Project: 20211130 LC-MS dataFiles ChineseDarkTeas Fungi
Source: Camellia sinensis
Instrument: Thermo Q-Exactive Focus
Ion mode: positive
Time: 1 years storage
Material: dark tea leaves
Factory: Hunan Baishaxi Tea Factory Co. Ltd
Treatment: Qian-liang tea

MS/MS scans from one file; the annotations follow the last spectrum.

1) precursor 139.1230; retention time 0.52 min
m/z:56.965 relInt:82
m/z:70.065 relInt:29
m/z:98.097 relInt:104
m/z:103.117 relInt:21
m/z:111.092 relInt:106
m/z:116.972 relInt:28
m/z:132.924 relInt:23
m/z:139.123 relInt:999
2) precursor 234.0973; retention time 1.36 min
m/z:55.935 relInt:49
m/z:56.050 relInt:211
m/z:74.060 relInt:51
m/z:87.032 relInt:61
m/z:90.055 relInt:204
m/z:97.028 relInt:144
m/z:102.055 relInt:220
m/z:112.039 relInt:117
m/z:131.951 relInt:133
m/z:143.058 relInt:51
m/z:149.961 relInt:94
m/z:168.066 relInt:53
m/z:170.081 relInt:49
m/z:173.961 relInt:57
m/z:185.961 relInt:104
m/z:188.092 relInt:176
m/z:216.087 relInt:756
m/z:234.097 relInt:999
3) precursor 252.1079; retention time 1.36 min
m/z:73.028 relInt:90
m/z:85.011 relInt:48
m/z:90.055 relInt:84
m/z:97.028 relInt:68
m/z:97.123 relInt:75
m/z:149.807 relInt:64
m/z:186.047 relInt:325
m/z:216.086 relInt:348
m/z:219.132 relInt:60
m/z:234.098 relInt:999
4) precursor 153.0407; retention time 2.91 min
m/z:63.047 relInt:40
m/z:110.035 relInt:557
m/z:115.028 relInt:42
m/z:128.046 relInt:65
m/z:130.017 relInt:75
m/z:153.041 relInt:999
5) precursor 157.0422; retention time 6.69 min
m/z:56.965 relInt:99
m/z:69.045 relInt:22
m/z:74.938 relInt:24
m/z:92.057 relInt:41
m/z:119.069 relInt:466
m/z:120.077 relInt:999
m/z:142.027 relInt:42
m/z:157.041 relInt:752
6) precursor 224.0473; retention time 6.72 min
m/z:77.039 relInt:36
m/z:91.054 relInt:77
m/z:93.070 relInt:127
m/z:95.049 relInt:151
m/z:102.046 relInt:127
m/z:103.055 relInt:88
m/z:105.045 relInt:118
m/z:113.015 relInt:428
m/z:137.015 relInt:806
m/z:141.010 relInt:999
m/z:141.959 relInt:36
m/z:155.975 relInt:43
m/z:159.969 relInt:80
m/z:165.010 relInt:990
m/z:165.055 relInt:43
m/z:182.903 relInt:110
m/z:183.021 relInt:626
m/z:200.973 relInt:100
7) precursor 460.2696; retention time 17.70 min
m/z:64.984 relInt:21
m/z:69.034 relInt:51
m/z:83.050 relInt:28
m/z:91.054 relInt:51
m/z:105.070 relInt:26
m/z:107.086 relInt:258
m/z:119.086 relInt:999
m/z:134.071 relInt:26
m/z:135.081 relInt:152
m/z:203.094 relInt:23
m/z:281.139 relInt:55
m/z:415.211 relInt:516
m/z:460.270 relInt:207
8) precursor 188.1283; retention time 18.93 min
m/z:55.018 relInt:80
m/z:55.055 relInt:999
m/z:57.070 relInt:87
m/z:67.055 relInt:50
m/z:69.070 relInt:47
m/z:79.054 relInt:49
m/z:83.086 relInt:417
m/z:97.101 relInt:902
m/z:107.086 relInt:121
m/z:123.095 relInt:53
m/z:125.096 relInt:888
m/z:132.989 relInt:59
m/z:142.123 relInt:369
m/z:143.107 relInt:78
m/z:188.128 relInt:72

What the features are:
1 (139.1230): Ion formula C8H15N2+; adduct and structure open.
Assigned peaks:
  70.065 C4H8N+ (C4H7N lost)
  98.097 C6H12N+ (C2H3N lost)
  111.092 C6H11N2+ (C2H4 lost)
  139.123 C8H15N2+ (precursor)
2 (234.0973): Ion formula C9H16NO6+; adduct and structure open. Likely class: Carboxylic acids and derivatives. Co-elutes with 3, which gives this ion as a fragment: possibly formed in the source.
Assigned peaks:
  56.050 C3H6N+
  74.060 C3H8NO+
  90.055 C3H8NO2+
  97.028 C5H5O2+
  102.055 C4H8NO2+
  112.039 C5H6NO2+
  168.066 C8H10NO3+ (CH6O3 lost)
  170.081 C8H12NO3+ (CH2O2 + H2O lost)
  188.092 C8H14NO4+ (CH2O2 lost)
  216.087 C9H14NO5+ (H2O lost)
  234.097 C9H16NO6+ (precursor)
3 (252.1079): C9H18NO7+; most likely C9H17NO7 as [M+H]+. No structure assigned.
Chance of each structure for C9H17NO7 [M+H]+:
  18% CC(NC(C=O)C(O)C(O)C(O)CO)C(=O)O
  12% CC(OC(C(N)C=O)C(O)C(O)CO)C(=O)O
  11% N-(1-deoxy-fructopyranos-1-yl)-alanine betaine, CC(NCC1(O)OCC(O)C(O)C1O)C(=O)O
  4% N-(1-Deoxy-1-fructosyl)alanine, CC(NCC1(O)OC(CO)C(O)C1O)C(=O)O
  55% not listed
Assigned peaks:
  73.028 C3H5O2+
  90.055 C3H8NO2+
  97.028 C5H5O2+
  216.086 C9H14NO5+ (2 H2O lost)
  234.098 C9H16NO6+ (H2O lost)
4 (153.0407): C5H5N4O2+; most likely C5H4N4O2 as [M+H]+. No structure assigned.
Chance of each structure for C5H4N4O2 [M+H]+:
  32% Oxypurinol, O=c1nc2[nH][nH]cc-2c(=O)[nH]1
  68% not listed
Assigned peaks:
  110.035 C4H4N3O+ (HNCO lost)
  153.041 C5H5N4O2+ (precursor)
5 (157.0422): Unassigned.
6 (224.0473): Ion formula probably C11H11ClNO2+.
Assigned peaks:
  91.054 C7H7+
  93.070 C7H9+
  95.049 C6H7O+
  102.046 C8H6+•
  103.055 C8H7+
  113.015 C6H6Cl+
  137.015 C8H6Cl+ (C3H5NO2 lost)
  141.010 C7H6ClO+ (C4H5NO lost)
  165.010 C9H6ClO+ (C2H5NO lost)
  183.021 C9H8ClO2+ (C2H3N lost)
7 (460.2696): Precursor ion composition C26H38NO6+; no structure assigned.
Assigned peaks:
  69.034 C4H5O+
  91.054 C7H7+
  107.086 C8H11+
  119.086 C9H11+
  135.081 C9H11O+
  281.139 C15H21O5+
  415.211 C24H31O6+ (C2H7N lost)
  460.270 C26H38NO6+ (precursor)
8 (188.1283): C9H18NO3+; most likely C9H17NO3 as [M+H]+. No structure assigned.
Assigned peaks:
  55.018 C3H3O+
  55.055 C4H7+
  57.070 C4H9+
  67.055 C5H7+
  69.070 C5H9+
  79.054 C6H7+
  83.086 C6H11+
  97.101 C7H13+ (C2H5NO3 lost)
  107.086 C8H11+ (CH7NO3 lost)
  125.096 C8H13O+ (CH5NO2 lost)
  142.123 C8H16NO+ (CH2O2 lost)
  143.107 C8H15O2+ (CH3NO lost)
  188.128 C9H18NO3+ (precursor)
